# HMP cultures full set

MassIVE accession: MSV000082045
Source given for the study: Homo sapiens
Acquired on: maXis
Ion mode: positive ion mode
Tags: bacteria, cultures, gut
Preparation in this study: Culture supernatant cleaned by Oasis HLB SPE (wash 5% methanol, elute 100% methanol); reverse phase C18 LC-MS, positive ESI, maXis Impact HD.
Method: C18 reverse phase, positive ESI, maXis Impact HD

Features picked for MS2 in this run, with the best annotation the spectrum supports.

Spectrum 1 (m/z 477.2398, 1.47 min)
strong (>30%): 229.1538 [C11H21N2O3+] 249.0898
medium (5-30%): 150.0527 151.0593 [C5H11O5+] 157.0947 168.0634 214.0515 230.1558 283.1047 477.2380 [C20H37N4O7S+ precursor]
ID: C20H37N4O7S+; most likely C20H36N4O7S as [M+H]+. No structure assigned.
Structure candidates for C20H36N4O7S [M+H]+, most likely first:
CCC(C)C(NC(=O)C1CCCN1C(=O)C(CCS(C)=O)NC(=O)C(N)C(C)O)C(=O)O (in silico) 8%
CC(C)CC(NC(=O)C1CCCN1C(=O)C(CCS(C)=O)NC(=O)C(N)C(C)O)C(=O)O (in silico) 3%
something else 89%

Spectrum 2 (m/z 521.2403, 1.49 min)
strong (>30%): 261.1227 [C14H17N2O3+]
medium (5-30%): 107.0433 136.0716 [C3H10N3O3+] 155.0776 262.1259
weak (<5%): 154.0699 [C4H12NO5+] 233.1278
ID: Ion formula C28H33N4O6+; adduct and structure open. Class: Carboxylic acids and derivatives.

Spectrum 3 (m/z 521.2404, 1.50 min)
strong (>30%): 261.1230 [C14H17N2O3+]
medium (5-30%): 107.0432 136.0718 [C3H10N3O3+] 155.0777 262.1263
weak (<5%): 154.0705 [C4H12NO5+] 233.1277 263.1320
ID: Ion formula C28H33N4O6+; adduct and structure open.

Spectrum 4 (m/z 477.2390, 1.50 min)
strong (>30%): 229.1538 [C11H21N2O3+] 249.0905
medium (5-30%): 150.0509 [C3H8N3O4+] 151.0593 [C5H11O5+] 157.0938 168.0632 214.0521 [C9H12NO3S+] 230.1578 283.1062 [C8H19N4O5S+] 477.2350 [C20H37N4O7S+ precursor]
ID: C20H37N4O7S+; most likely C20H36N4O7S as [M+H]+. No structure assigned.
Structure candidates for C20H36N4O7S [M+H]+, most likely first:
CCC(C)C(NC(=O)C1CCCN1C(=O)C(CCS(C)=O)NC(=O)C(N)C(C)O)C(=O)O (in silico) 8%
CC(C)CC(NC(=O)C1CCCN1C(=O)C(CCS(C)=O)NC(=O)C(N)C(C)O)C(=O)O (in silico) 3%
something else 89%

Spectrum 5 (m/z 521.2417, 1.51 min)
strong (>30%): 261.1236 [C14H17N2O3+]
medium (5-30%): 136.0720 [C3H10N3O3+] 262.1262
weak (<5%): 107.0440 154.0707 155.0785 233.1276
ID: Ion formula C28H33N4O6+; adduct and structure open. Class: Carboxylic acids and derivatives.

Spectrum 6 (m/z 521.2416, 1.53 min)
strong (>30%): 261.1234 [C14H17N2O3+]
medium (5-30%): 136.0719 [C3H10N3O3+] 155.0778 262.1260
weak (<5%): 107.0436 [C2H7N2O3+] 154.0711 [C4H12NO5+] 233.1285 263.1317
ID: Ion formula C28H33N4O6+; adduct and structure open.

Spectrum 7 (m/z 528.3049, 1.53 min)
strong (>30%): 183.1471 211.1427 [C11H19N2O2+] 217.1173 [C9H17N2O4+] 312.1935 [C17H28O5+•] 318.1669 528.3046 [C24H42N5O8+ precursor]
medium (5-30%): 218.1227 313.1955 341.2194 510.2919 [C24H40N5O7+ loss of H2O]
ID: C24H42N5O8+; most likely C24H41N5O8 as [M+H]+. No structure assigned.
Structure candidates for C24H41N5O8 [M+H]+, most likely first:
CC(C)CC(NC(=O)C1CCCN1)C(=O)NC(C(=O)N1CCCC1C(=O)NC(C(=O)O)C(C)O)C(C)O (in silico) 13%
CCC(C)C(NC(=O)C1CCCN1)C(=O)NC(C(=O)N1CCCC1C(=O)NC(C(=O)O)C(C)O)C(C)O (in silico) 5%
something else 82%

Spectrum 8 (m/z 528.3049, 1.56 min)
strong (>30%): 183.1475 217.1172 [C9H17N2O4+] 312.1924 318.1671 528.3053 [C24H42N5O8+ precursor]
medium (5-30%): 211.1438 [C11H19N2O2+] 313.1989 [C17H29O5+] 319.1697 341.2198 525.3469
ID: C24H42N5O8+; most likely C24H41N5O8 as [M+H]+. No structure assigned.
Structure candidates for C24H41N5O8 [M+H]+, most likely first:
CC(C)CC(NC(=O)C1CCCN1)C(=O)NC(C(=O)N1CCCC1C(=O)NC(C(=O)O)C(C)O)C(C)O (in silico) 13%
CCC(C)C(NC(=O)C1CCCN1)C(=O)NC(C(=O)N1CCCC1C(=O)NC(C(=O)O)C(C)O)C(C)O (in silico) 5%
something else 82%

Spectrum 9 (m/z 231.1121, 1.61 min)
strong (>30%): 158.0931 214.0845 [C13H12NO2+ loss of NH3] 231.1115 [C13H15N2O2+ precursor]
medium (5-30%): 130.0600 143.0701 144.0760 154.0611 159.0945 168.0778 188.0670
ID: C13H14N2O2, seen as [M+H]+. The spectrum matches Tetrahydroharman-3-carboxylic acid, CC1NC(C(=O)O)Cc2c1[nH]c1ccccc21 (MSI level 2).

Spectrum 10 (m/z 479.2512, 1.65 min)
strong (>30%): 136.0713 [C3H10N3O3+] 183.1474 [C10H19N2O+] 211.1423 [C11H19N2O2+] 269.1142 [C12H17N2O5+] 270.1429 [C12H20N3O4+] 284.1606 [C13H22N3O4+] 479.2505 [C23H35N4O7+ precursor]
medium (5-30%): 86.0901 173.0890 374.2103
ID: C23H35N4O7+; most likely C23H34N4O7 as [M+H]+. No structure assigned.
Structure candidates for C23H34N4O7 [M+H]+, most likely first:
CCC(C)C(NC(=O)C1CCCN1)C(=O)NC(Cc1ccc(O)cc1)C(=O)NC(CO)C(=O)O (in silico) 6%
CC(C)CC(NC(=O)C1CCCN1)C(=O)NC(Cc1ccc(O)cc1)C(=O)NC(CO)C(=O)O (in silico) 4%
something else 90%

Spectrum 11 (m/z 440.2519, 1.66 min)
strong (>30%): 212.1010 [C9H14N3O3+] 229.1539 [C11H21N2O3+]
medium (5-30%): 125.0650 167.0795 184.1022 230.1477 [C10H20N3O3+] 309.1465 [C18H19N3O2+•] 343.1971 [C15H27N4O5+ loss of C5H7NO] 423.2239 [C20H31N4O6+ loss of NH3] 440.2515 [C20H34N5O6+ precursor]
ID: C20H34N5O6+; most likely C20H33N5O6 as [M+H]+. No structure assigned.
Structure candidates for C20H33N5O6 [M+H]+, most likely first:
CC(C)CC(NC(=O)C1CCCN1C(=O)C(CC(N)=O)NC(=O)C1CCCN1)C(=O)O (in silico) 9%
CCC(C)C(NC(=O)C1CCCN1C(=O)C(CC(N)=O)NC(=O)C1CCCN1)C(=O)O (in silico) 6%
something else 85%

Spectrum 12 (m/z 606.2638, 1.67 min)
strong (>30%): 102.0494 140.0672 203.0992 217.0803 [C8H13N2O5+] 231.0974 [C9H15N2O5+] 245.0761 [C9H13N2O6+] 346.1230 [C13H20N3O8+] 376.1737 [C20H26NO6+] 475.1692 606.2604 [C24H40N5O13+ precursor]
ID: C24H40N5O13+; most likely C24H39N5O13 as [M+H]+. No structure assigned.

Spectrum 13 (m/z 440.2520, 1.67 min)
strong (>30%): 212.1017 [C9H14N3O3+] 229.1543 [C11H21N2O3+] 440.2524 [C20H34N5O6+ precursor]
medium (5-30%): 167.0804 [C8H11N2O2+] 184.1077 [C8H14N3O2+] 195.0757 [C9H11N2O3+] 230.1567 309.1461 343.1994
weak (<5%): 197.1296
ID: C20H34N5O6+; most likely C20H33N5O6 as [M+H]+. No structure assigned.

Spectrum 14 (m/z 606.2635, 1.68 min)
strong (>30%): 102.0499 140.0672 203.1006 217.0802 [C8H13N2O5+] 245.0736 346.1258 [C13H20N3O8+] 376.1747 [C20H26NO6+] 475.1660 606.2606 [C24H40N5O13+ precursor]
medium (5-30%): 231.0957
ID: C24H40N5O13+; most likely C24H39N5O13 as [M+H]+. No structure assigned.

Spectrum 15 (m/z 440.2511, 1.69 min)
strong (>30%): 212.1013 [C9H14N3O3+] 229.1534 [C11H21N2O3+] 440.2512 [C20H34N5O6+ precursor]
medium (5-30%): 125.0674 167.0791 184.1043 230.1569 239.1380 [C12H19N2O3+] 309.1476 343.1937
ID: C20H34N5O6+; most likely C20H33N5O6 as [M+H]+. No structure assigned.
Structure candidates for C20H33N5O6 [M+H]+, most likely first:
CC(C)CC(NC(=O)C1CCCN1C(=O)C(CC(N)=O)NC(=O)C1CCCN1)C(=O)O (in silico) 9%
CCC(C)C(NC(=O)C1CCCN1C(=O)C(CC(N)=O)NC(=O)C1CCCN1)C(=O)O (in silico) 6%
something else 85%

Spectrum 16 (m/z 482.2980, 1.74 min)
strong (>30%): 173.0902 270.1451 [C12H20N3O4+] 284.1596 [C13H22N3O4+]
medium (5-30%): 86.0891 120.0772 [C3H10N3O2+] 136.0722 [C3H10N3O3+] 185.1642 [C10H21N2O+] 187.1063 [C8H15N2O3+] 203.0985 271.1489
ID: C23H40N5O6+; most likely C23H39N5O6 as [M+H]+. No structure assigned.

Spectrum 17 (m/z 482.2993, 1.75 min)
strong (>30%): 173.0883 270.1449 [C12H20N3O4+] 284.1585 [C13H22N3O4+]
medium (5-30%): 86.0900 185.1634 [C10H21N2O+] 187.1042 271.1454 285.1623
weak (<5%): 136.0714 [C3H10N3O3+] 203.1058 [C13H15O2+]
ID: C23H40N5O6+; most likely C23H39N5O6 as [M+H]+. No structure assigned.

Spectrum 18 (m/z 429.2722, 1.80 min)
strong (>30%): 203.1013 [C8H15N2O4+]
medium (5-30%): 86.0900 199.1780 204.1040 227.1736 [C12H23N2O2+]
weak (<5%): 217.1182 [C9H17N2O4+]
ID: C20H37N4O6+; most likely C20H36N4O6 as [M+H]+. No structure assigned.
Structure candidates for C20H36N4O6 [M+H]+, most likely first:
CCC(C)C(NC(=O)C(N)CC(C)C)C(=O)N1CCCC1C(=O)NC(CO)C(=O)O (in silico) 4%
CCC(C)C(N)C(=O)NC(C(=O)N1CCCC1C(=O)NC(CO)C(=O)O)C(C)CC (in silico) 3%
CCC(C)C(N)C(=O)NC(CC(C)C)C(=O)N1CCCC1C(=O)NC(CO)C(=O)O (in silico) 3%
something else 90%

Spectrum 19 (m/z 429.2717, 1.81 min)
strong (>30%): 203.1009 [C8H15N2O4+]
medium (5-30%): 86.0896 199.1789 [C11H23N2O+] 204.1047 217.1163 [C9H17N2O4+] 227.1749 [C12H23N2O2+]
weak (<5%): 84.0374
ID: C20H37N4O6+; most likely C20H36N4O6 as [M+H]+. No structure assigned. Class: Polypeptides.
Structure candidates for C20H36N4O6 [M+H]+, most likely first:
CCC(C)C(NC(=O)C(N)CC(C)C)C(=O)N1CCCC1C(=O)NC(CO)C(=O)O (in silico) 4%
CCC(C)C(N)C(=O)NC(C(=O)N1CCCC1C(=O)NC(CO)C(=O)O)C(C)CC (in silico) 3%
CCC(C)C(N)C(=O)NC(CC(C)C)C(=O)N1CCCC1C(=O)NC(CO)C(=O)O (in silico) 3%
something else 90%

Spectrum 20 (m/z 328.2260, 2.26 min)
strong (>30%): 195.1126 [C10H15N2O2+] 229.1559 [C14H19N3+•] 328.2255 [C16H30N3O4+ precursor]
medium (5-30%): 84.0742 86.0902 139.1205 167.1164 [C9H15N2O+] 169.1325 [C9H17N2O+] 197.1284 [C10H17N2O2+] 230.1584
ID: C16H30N3O4+; most likely C16H29N3O4 as [M+H]+. No structure assigned.
Structure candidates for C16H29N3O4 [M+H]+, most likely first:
Diprotin B, CC(C)CC(NC(=O)C1CCCN1C(=O)C(N)C(C)C)C(=O)O 9%
CCC(C)C(NC(=O)C1CCCN1C(=O)C(N)C(C)C)C(=O)O 4%
something else 87%

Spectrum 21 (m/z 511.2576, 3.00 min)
strong (>30%): 130.0610 [C4H8N3O2+] 227.1172 [C14H15N2O+] 255.1132 [C15H15N2O2+] 283.1081 [C16H15N2O3+]
medium (5-30%): 228.1213 229.1549 [C11H21N2O3+] 256.1150 284.1098 380.1617
weak (<5%): 131.0648
ID: C27H35N4O6+; most likely C27H34N4O6 as [M+H]+. No structure assigned.

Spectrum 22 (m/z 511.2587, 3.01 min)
strong (>30%): 130.0612 [C4H8N3O2+] 227.1174 [C14H15N2O+] 255.1130 [C15H15N2O2+] 283.1089 [C16H15N2O3+]
medium (5-30%): 228.1207 229.1539 [C11H21N2O3+] 256.1169 284.1115 380.1627 [C26H22NO2+]
weak (<5%): 131.0650
ID: C27H35N4O6+; most likely C27H34N4O6 as [M+H]+. No structure assigned.

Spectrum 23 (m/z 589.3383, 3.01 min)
strong (>30%): 151.0479 229.1539 [C11H21N2O3+] 236.1394 [C12H18N3O2+] 264.1345 [C13H18N3O3+] 326.2084
medium (5-30%): 152.0321 163.0478 184.0741 219.1119 [C12H15N2O2+] 327.2132
ID: C29H45N6O7+; most likely C29H44N6O7 as [M+H]+. No structure assigned.

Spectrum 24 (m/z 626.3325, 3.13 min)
strong (>30%): 178.0590 183.1466 206.0549 [C9H8N3O3+] 211.1434 [C11H19N2O2+] 273.1343 301.1292 326.2087 398.1840 [C20H24N5O4+]
medium (5-30%): 229.1546 [C11H21N2O3+] 511.2682
ID: C31H44N7O7+; most likely C31H43N7O7 as [M+H]+. No structure assigned. Class: Carboxylic acids and derivatives.

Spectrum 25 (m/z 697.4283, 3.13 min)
strong (>30%): 473.2777 474.2793
medium (5-30%): 120.0757 [C3H10N3O2+] 197.1630 217.1312 225.1612 245.1220 [C9H17N4O4+] 279.1674 376.2225 [C20H30N3O4+] 697.4338 [C37H57N6O7+ precursor]
ID: C37H57N6O7+; most likely C37H56N6O7 as [M+H]+. No structure assigned.

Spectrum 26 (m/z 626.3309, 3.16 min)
strong (>30%): 178.0593 183.1470 206.0548 [C9H8N3O3+] 211.1425 [C11H19N2O2+] 273.1342 301.1291 326.2081 398.1830 [C20H24N5O4+]
medium (5-30%): 229.1533 [C11H21N2O3+] 511.2656
ID: C31H44N7O7+; most likely C31H43N7O7 as [M+H]+. No structure assigned.

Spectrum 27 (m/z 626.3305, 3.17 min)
strong (>30%): 178.0578 183.1477 [C10H19N2O+] 206.0534 211.1438 [C11H19N2O2+] 229.1519 273.1345 301.1297 [C15H17N4O3+] 326.2068 398.1830 [C20H24N5O4+]
medium (5-30%): 511.2660
ID: C31H44N7O7+; most likely C31H43N7O7 as [M+H]+. No structure assigned.

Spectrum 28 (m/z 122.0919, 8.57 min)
strong (>30%): 105.0647 [C3H9N2O2+ loss of NH3] 122.0915 [C3H12N3O2+ precursor]
weak (<5%): 79.0489
ID: Best formula C3H11N3O2 as [M+H]+; not identified further.
